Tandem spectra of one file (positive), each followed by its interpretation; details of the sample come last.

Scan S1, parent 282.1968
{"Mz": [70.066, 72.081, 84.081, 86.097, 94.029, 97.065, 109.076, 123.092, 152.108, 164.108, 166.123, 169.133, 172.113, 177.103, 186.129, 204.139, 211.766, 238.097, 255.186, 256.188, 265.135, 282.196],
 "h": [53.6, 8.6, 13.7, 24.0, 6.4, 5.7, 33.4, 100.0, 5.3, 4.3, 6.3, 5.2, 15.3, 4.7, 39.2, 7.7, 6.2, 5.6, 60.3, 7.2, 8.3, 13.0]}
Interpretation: The ion is C18H24N3+. Eluted at 178 s.
Peak assignments: 70.066 C4H8N+; 72.081 C4H10N+; 84.081 C5H10N+; 86.097 C5H12N+; 109.076 C6H9N2+; 123.092 C7H11N2+; 172.113 C12H14N+; 186.129 C13H16N+; 255.186 C17H23N2+; 282.196 precursor

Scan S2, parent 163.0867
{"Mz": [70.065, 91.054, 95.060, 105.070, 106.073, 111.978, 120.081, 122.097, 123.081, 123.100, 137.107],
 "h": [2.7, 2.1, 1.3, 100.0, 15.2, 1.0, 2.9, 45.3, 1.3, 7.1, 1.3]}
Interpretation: The ion is C9H11N2O+. Eluted at 174 s.
Peak assignments: 105.070 C8H9+

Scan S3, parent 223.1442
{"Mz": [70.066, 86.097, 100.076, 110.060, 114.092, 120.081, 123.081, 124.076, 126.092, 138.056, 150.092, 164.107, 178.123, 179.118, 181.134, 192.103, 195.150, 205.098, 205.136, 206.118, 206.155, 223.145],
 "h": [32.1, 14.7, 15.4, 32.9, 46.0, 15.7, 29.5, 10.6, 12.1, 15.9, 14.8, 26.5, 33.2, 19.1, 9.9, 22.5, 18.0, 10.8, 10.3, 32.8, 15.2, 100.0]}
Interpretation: The ion is C12H19N2O2+. Eluted at 178 s.
Peak assignments: 70.066 C4H8N+; 86.097 C5H12N+; 100.076 C5H10NO+; 110.060 C6H8NO+; 114.092 C6H12NO+; 120.081 C8H10N+; 123.081 C8H11O+; 124.076 C7H10NO+; 126.092 C7H12NO+; 138.056 C7H8NO2+; 150.092 C9H12NO+; 164.107 C10H14NO+; 178.123 C11H16NO+; 179.118 C10H15N2O+; 181.134 C10H17N2O+; 192.103 C11H14NO2+; 195.150 C11H19N2O+; 206.118 C12H16NO2+; 223.145 precursor

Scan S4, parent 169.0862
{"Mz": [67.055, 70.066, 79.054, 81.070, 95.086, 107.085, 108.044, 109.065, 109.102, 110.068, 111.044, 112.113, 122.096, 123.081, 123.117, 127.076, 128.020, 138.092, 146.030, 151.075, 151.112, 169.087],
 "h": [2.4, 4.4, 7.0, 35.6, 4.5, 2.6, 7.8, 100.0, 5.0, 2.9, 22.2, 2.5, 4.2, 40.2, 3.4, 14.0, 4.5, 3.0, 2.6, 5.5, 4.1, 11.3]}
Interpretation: The ion is C9H13O3+. Eluted at 182 s.
Peak assignments: 79.054 C6H7+; 81.070 C6H9+; 95.086 C7H11+; 109.065 C7H9O+; 111.044 C6H7O2+; 123.081 C8H11O+; 127.076 C7H11O2+; 151.075 C9H11O2+; 169.087 precursor

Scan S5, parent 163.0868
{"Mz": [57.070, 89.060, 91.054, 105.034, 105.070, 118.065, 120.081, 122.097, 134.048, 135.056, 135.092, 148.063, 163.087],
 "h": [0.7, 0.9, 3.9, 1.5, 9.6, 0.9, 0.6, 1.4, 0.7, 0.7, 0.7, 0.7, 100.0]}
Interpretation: The ion is C9H11N2O+. Eluted at 172 s.
Peak assignments: 91.054 C7H7+; 105.034 C7H5O+; 105.070 C8H9+; 118.065 C8H8N+; 120.081 C8H10N+; 135.056 C7H7N2O+; 135.092 C8H11N2+; 163.087 precursor

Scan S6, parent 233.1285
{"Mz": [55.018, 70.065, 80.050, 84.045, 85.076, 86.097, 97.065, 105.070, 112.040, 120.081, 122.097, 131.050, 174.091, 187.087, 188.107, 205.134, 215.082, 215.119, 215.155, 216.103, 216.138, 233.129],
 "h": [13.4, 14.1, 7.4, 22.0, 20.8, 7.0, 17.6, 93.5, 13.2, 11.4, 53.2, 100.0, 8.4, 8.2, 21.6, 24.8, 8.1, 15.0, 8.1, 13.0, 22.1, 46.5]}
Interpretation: C13H17N2O2+; most likely C13H16N2O2 as [M+H]+. No structure assigned. Eluted at 175 s.
Peak assignments: 55.018 C3H3O+; 70.065 C4H8N+; 80.050 C5H6N+; 84.045 C4H6NO+; 85.076 C4H9N2+; 86.097 C5H12N+; 97.065 C6H9O+; 105.070 C8H9+; 112.040 C5H6NO2+; 120.081 C8H10N+; 122.097 C8H12N+; 131.050 C9H7O+; 174.091 C11H12NO+; 187.087 C11H11N2O+; 188.107 C12H14NO+; 205.134 C12H17N2O+; 215.119 C13H15N2O+; 216.103 C13H14NO2+; 233.129 precursor

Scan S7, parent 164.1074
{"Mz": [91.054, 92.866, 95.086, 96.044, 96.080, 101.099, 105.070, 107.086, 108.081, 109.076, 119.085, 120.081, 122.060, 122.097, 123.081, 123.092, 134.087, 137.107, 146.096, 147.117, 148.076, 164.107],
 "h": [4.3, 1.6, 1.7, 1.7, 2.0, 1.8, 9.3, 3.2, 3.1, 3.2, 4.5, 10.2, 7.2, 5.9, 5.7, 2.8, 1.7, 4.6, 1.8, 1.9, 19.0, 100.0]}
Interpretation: The ion is C10H14NO+. Eluted at 179 s.
Peak assignments: 91.054 C7H7+; 95.086 C7H11+; 96.044 C5H6NO+; 96.080 C6H10N+; 105.070 C8H9+; 107.086 C8H11+; 108.081 C7H10N+; 119.085 C9H11+; 120.081 C8H10N+; 122.060 C7H8NO+; 122.097 C8H12N+; 123.081 C8H11O+; 146.096 C10H12N+; 148.076 C9H10NO+; 164.107 precursor

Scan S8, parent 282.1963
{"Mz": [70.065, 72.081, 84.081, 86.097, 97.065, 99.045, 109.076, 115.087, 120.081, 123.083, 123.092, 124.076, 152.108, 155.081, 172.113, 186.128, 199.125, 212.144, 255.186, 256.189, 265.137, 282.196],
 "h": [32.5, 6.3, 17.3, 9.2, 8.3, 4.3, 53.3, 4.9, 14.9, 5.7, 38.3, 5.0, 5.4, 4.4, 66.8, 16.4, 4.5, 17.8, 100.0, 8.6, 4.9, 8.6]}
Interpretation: The ion is C18H24N3+. Eluted at 173 s.
Peak assignments: 70.065 C4H8N+; 72.081 C4H10N+; 84.081 C5H10N+; 86.097 C5H12N+; 109.076 C6H9N2+; 120.081 C8H10N+; 123.092 C7H11N2+; 172.113 C12H14N+; 186.128 C13H16N+; 212.144 C15H18N+; 255.186 C17H23N2+; 282.196 precursor

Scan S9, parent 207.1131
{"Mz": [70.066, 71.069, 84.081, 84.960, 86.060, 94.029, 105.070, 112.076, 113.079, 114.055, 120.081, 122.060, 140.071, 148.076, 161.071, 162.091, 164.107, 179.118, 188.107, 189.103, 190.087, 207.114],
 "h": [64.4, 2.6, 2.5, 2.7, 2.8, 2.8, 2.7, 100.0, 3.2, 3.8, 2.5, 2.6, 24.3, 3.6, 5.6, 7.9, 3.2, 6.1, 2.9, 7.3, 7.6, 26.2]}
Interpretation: C11H15N2O2+; most likely C11H14N2O2 as [M+H]+. No structure assigned. Eluted at 173 s.
Peak assignments: 70.066 C4H8N+; 112.076 C6H10NO+; 140.071 C7H10NO2+; 161.071 C9H9N2O+; 162.091 C10H12NO+; 179.118 C10H15N2O+; 189.103 C11H13N2O+; 190.087 C11H12NO2+; 207.114 precursor

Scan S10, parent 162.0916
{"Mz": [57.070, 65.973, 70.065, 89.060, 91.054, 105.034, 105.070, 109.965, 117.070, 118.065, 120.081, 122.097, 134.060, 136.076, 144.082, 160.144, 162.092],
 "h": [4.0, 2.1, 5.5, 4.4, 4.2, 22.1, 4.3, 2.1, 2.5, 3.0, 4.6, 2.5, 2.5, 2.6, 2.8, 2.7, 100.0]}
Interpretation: The ion is C10H12NO+. Eluted at 177 s.
Peak assignments: 57.070 C4H9+; 70.065 C4H8N+; 91.054 C7H7+; 105.034 C7H5O+; 105.070 C8H9+; 117.070 C9H9+; 118.065 C8H8N+; 120.081 C8H10N+; 134.060 C8H8NO+; 136.076 C8H10NO+; 144.082 C10H10N+; 162.092 precursor

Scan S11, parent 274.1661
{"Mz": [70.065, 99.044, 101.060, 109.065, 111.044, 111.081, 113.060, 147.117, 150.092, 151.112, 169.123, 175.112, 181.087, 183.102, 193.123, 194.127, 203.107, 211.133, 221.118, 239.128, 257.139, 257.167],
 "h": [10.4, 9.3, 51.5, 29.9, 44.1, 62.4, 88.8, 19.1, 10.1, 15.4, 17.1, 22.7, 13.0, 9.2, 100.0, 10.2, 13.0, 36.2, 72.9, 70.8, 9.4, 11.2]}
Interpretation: C13H24NO5+; most likely C13H20O5 as [M+NH4]+. No structure assigned. Eluted at 175 s.
Ranked candidates for C13H20O5 [M+NH4]+: CC1CC(C)(C2OC(=O)C(C)C(O)C2C)OC1=O: 37%; CC(=O)C1(C)CC2(O)CC(C)(C(C)=O)OC2(C)O1: 8%; not listed: 55%
Peak assignments: 99.044 C5H7O2+; 101.060 C5H9O2+; 109.065 C7H9O+; 111.044 C6H7O2+; 111.081 C7H11O+; 113.060 C6H9O2+; 147.117 C11H15+; 150.092 C9H12NO+; 151.112 C10H15O+; 169.123 C10H17O2+; 175.112 C12H15O+; 181.087 C10H13O3+; 183.102 C10H15O3+; 193.123 C12H17O2+; 203.107 C13H15O2+; 211.133 C12H19O3+; 221.118 C13H17O3+; 239.128 C13H19O4+; 257.139 C13H21O5+

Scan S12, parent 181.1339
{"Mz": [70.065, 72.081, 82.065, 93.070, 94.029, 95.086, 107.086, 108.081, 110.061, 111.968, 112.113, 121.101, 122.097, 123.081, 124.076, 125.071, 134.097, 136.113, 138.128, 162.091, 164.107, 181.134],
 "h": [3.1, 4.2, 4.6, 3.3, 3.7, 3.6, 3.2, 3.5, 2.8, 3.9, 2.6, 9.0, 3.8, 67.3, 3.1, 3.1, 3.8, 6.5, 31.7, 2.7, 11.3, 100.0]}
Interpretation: The ion is C10H17N2O+. Eluted at 185 s.
Peak assignments: 70.065 C4H8N+; 72.081 C4H10N+; 82.065 C5H8N+; 93.070 C7H9+; 94.029 C5H4NO+; 95.086 C7H11+; 107.086 C8H11+; 108.081 C7H10N+; 110.061 C6H8NO+; 121.101 C9H13+; 122.097 C8H12N+; 123.081 C8H11O+; 124.076 C7H10NO+; 125.071 C6H9N2O+; 134.097 C9H12N+; 136.113 C9H14N+; 138.128 C9H16N+; 164.107 C10H14NO+; 181.134 precursor

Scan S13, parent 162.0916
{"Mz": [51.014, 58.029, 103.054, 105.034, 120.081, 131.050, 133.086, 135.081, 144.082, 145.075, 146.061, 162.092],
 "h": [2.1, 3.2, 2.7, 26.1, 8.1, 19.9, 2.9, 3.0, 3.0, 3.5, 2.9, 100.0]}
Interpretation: The ion is C10H12NO+. Eluted at 183 s.
Peak assignments: 58.029 C2H4NO+; 103.054 C8H7+; 105.034 C7H5O+; 120.081 C8H10N+; 131.050 C9H7O+; 135.081 C9H11O+; 144.082 C10H10N+; 146.061 C9H8NO+; 162.092 precursor

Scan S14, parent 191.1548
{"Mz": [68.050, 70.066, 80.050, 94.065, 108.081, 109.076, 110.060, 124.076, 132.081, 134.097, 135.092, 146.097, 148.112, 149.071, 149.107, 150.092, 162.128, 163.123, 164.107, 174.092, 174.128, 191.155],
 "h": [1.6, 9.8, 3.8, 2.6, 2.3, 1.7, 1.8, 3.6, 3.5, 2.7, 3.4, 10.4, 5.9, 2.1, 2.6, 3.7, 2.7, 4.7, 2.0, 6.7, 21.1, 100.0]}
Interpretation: The ion is C12H19N2+. Eluted at 172 s.
Peak assignments: 68.050 C4H6N+; 70.066 C4H8N+; 80.050 C5H6N+; 94.065 C6H8N+; 108.081 C7H10N+; 109.076 C6H9N2+; 132.081 C9H10N+; 134.097 C9H12N+; 135.092 C8H11N2+; 146.097 C10H12N+; 148.112 C10H14N+; 149.107 C9H13N2+; 162.128 C11H16N+; 163.123 C10H15N2+; 174.128 C12H16N+; 191.155 precursor

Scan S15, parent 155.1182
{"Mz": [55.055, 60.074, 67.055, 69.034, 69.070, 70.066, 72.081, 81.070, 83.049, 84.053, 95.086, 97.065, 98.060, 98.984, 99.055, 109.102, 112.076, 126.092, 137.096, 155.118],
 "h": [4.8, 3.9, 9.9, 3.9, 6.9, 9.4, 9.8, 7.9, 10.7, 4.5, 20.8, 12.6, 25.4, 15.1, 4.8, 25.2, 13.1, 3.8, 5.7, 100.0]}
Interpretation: The ion is C8H15N2O+. Eluted at 184 s.
Peak assignments: 55.055 C4H7+; 67.055 C5H7+; 69.034 C4H5O+; 69.070 C5H9+; 70.066 C4H8N+; 72.081 C4H10N+; 81.070 C6H9+; 83.049 C5H7O+; 95.086 C7H11+; 97.065 C6H9O+; 98.060 C5H8NO+; 99.055 C4H7N2O+; 112.076 C6H10NO+; 126.092 C7H12NO+; 155.118 precursor

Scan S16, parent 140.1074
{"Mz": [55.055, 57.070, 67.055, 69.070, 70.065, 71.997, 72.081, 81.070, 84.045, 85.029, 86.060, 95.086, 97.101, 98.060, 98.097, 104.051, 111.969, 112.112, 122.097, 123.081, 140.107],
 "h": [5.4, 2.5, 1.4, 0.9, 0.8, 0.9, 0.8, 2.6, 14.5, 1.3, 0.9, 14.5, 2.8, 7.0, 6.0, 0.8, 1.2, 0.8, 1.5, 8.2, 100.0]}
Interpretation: The ion is C8H14NO+. Eluted at 178 s.
Peak assignments: 55.055 C4H7+; 57.070 C4H9+; 67.055 C5H7+; 69.070 C5H9+; 70.065 C4H8N+; 72.081 C4H10N+; 81.070 C6H9+; 84.045 C4H6NO+; 86.060 C4H8NO+; 95.086 C7H11+; 97.101 C7H13+; 98.060 C5H8NO+; 98.097 C6H12N+; 112.112 C7H14N+; 122.097 C8H12N+; 123.081 C8H11O+; 140.107 precursor

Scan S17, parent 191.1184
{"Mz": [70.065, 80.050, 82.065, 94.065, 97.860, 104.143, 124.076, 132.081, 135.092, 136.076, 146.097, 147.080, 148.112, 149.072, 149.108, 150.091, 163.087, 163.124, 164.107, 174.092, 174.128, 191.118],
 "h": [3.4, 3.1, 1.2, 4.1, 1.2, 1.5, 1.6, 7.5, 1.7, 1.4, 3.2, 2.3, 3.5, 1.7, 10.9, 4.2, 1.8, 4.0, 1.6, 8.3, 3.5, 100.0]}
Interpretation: The ion is C11H15N2O+. Eluted at 177 s.
Peak assignments: 70.065 C4H8N+; 80.050 C5H6N+; 82.065 C5H8N+; 94.065 C6H8N+; 124.076 C7H10NO+; 132.081 C9H10N+; 135.092 C8H11N2+; 136.076 C8H10NO+; 146.097 C10H12N+; 147.080 C10H11O+; 148.112 C10H14N+; 149.108 C9H13N2+; 150.091 C9H12NO+; 163.087 C9H11N2O+; 163.124 C10H15N2+; 164.107 C10H14NO+; 174.092 C11H12NO+; 191.118 precursor

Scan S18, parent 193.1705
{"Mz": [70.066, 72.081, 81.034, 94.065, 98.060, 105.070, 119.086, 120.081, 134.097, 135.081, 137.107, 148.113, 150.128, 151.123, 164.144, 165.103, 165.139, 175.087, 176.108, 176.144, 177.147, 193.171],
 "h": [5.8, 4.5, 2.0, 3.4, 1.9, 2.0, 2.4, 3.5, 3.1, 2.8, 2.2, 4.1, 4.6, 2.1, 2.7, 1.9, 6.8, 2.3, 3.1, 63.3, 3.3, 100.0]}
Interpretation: C12H21N2+; most likely C12H20N2 as [M+H]+. No structure assigned. Eluted at 182 s.
Peak assignments: 70.066 C4H8N+; 72.081 C4H10N+; 94.065 C6H8N+; 120.081 C8H10N+; 134.097 C9H12N+; 148.113 C10H14N+; 150.128 C10H16N+; 164.144 C11H18N+; 165.139 C10H17N2+; 176.144 C12H18N+; 193.171 precursor

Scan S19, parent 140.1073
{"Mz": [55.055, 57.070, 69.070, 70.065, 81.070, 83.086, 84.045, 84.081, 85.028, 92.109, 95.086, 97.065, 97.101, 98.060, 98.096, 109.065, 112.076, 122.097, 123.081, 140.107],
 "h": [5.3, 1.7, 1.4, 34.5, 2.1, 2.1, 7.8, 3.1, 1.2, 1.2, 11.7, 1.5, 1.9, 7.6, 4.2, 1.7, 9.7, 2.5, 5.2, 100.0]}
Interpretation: The ion is C8H14NO+. Eluted at 173 s.
Peak assignments: 55.055 C4H7+; 57.070 C4H9+; 69.070 C5H9+; 70.065 C4H8N+; 81.070 C6H9+; 83.086 C6H11+; 84.045 C4H6NO+; 84.081 C5H10N+; 95.086 C7H11+; 97.065 C6H9O+; 97.101 C7H13+; 98.060 C5H8NO+; 98.096 C6H12N+; 109.065 C7H9O+; 112.076 C6H10NO+; 122.097 C8H12N+; 123.081 C8H11O+; 140.107 precursor

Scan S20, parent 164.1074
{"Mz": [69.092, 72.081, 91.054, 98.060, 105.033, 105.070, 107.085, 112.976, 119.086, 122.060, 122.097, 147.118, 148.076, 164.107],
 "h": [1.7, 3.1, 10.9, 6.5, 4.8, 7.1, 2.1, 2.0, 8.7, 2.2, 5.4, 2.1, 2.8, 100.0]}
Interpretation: C10H14NO+; most likely C10H13NO as [M+H]+. No structure assigned. Eluted at 181 s.
Ranked candidates for C10H13NO [M+H]+: Formetorex, CC(Cc1ccccc1)NC=O: 10%; not listed: 90%
Peak assignments: 72.081 C4H10N+; 91.054 C7H7+; 98.060 C5H8NO+; 105.033 C7H5O+; 105.070 C8H9+; 119.086 C9H11+; 122.060 C7H8NO+; 122.097 C8H12N+; 148.076 C9H10NO+; 164.107 precursor

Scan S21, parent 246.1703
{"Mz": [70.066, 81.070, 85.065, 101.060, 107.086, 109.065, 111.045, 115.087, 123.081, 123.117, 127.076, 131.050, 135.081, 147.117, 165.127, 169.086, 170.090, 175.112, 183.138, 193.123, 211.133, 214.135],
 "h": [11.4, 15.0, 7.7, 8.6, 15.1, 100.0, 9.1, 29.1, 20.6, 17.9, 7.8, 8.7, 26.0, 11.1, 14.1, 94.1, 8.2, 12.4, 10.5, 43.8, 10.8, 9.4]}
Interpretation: C12H24NO4+; most likely C12H20O4 as [M+NH4]+. No structure assigned. Eluted at 178 s.
Peak assignments: 81.070 C6H9+; 85.065 C5H9O+; 101.060 C5H9O2+; 107.086 C8H11+; 109.065 C7H9O+; 111.045 C6H7O2+; 123.081 C8H11O+; 123.117 C9H15+; 127.076 C7H11O2+; 131.050 C9H7O+; 135.081 C9H11O+; 147.117 C11H15+; 165.127 C11H17O+; 169.086 C9H13O3+; 175.112 C12H15O+; 183.138 C11H19O2+; 193.123 C12H17O2+; 211.133 C12H19O3+

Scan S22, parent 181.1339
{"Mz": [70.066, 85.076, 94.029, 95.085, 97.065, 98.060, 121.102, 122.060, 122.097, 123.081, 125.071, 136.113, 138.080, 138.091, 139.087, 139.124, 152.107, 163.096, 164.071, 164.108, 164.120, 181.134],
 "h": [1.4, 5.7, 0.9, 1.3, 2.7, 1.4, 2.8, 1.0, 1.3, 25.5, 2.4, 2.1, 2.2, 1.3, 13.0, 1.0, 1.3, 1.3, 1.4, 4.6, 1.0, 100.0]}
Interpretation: The ion is C10H17N2O+. Eluted at 180 s.
Peak assignments: 70.066 C4H8N+; 85.076 C4H9N2+; 95.085 C7H11+; 97.065 C6H9O+; 98.060 C5H8NO+; 121.102 C9H13+; 122.097 C8H12N+; 123.081 C8H11O+; 125.071 C6H9N2O+; 136.113 C9H14N+; 138.091 C8H12NO+; 139.087 C7H11N2O+; 152.107 C9H14NO+; 164.108 C10H14NO+; 181.134 precursor

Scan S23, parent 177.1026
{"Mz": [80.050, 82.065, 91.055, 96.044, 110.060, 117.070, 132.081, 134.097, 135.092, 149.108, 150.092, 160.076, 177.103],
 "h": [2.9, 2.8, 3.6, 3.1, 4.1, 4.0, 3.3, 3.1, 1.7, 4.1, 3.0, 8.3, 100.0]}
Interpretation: The ion is C10H13N2O+. Eluted at 172 s.
Peak assignments: 80.050 C5H6N+; 82.065 C5H8N+; 91.055 C7H7+; 96.044 C5H6NO+; 110.060 C6H8NO+; 117.070 C9H9+; 132.081 C9H10N+; 134.097 C9H12N+; 135.092 C8H11N2+; 149.108 C9H13N2+; 150.092 C9H12NO+; 160.076 C10H10NO+; 177.103 precursor

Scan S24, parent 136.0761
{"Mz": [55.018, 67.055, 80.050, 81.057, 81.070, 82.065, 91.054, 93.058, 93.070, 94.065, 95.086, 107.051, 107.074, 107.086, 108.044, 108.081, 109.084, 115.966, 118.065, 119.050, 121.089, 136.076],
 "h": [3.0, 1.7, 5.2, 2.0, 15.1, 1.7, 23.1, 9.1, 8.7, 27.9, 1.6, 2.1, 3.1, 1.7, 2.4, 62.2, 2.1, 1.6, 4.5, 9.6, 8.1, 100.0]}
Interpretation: The ion is C8H10NO+. Eluted at 174 s.
Peak assignments: 55.018 C3H3O+; 80.050 C5H6N+; 81.070 C6H9+; 91.054 C7H7+; 93.058 C6H7N+•; 93.070 C7H9+; 94.065 C6H8N+; 108.081 C7H10N+; 118.065 C8H8N+; 119.050 C8H7O+; 136.076 precursor

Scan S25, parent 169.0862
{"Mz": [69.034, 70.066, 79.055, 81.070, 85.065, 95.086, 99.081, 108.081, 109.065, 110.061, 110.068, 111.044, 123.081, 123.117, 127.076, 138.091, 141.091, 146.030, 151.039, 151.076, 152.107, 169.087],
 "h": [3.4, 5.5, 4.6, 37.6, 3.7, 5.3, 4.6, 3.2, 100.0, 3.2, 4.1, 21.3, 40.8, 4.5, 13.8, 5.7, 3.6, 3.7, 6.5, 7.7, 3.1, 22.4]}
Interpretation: The ion is C9H13O3+. Eluted at 176 s.
Peak assignments: 79.055 C6H7+; 81.070 C6H9+; 95.086 C7H11+; 99.081 C6H11O+; 109.065 C7H9O+; 111.044 C6H7O2+; 123.081 C8H11O+; 127.076 C7H11O2+; 151.076 C9H11O2+; 169.087 precursor

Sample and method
Source: Homo sapiens
Mass spectrometer: Q Exactive
Preparation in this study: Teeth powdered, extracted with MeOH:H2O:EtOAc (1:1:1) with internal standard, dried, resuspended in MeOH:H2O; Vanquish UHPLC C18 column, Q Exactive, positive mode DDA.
Material: tooth crown (enamel and dentin)
Treatment: hydrogen peroxide bleaching
Method: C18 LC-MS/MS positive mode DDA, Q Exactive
Dataset: phase 3 300 human teeth samples
Tags: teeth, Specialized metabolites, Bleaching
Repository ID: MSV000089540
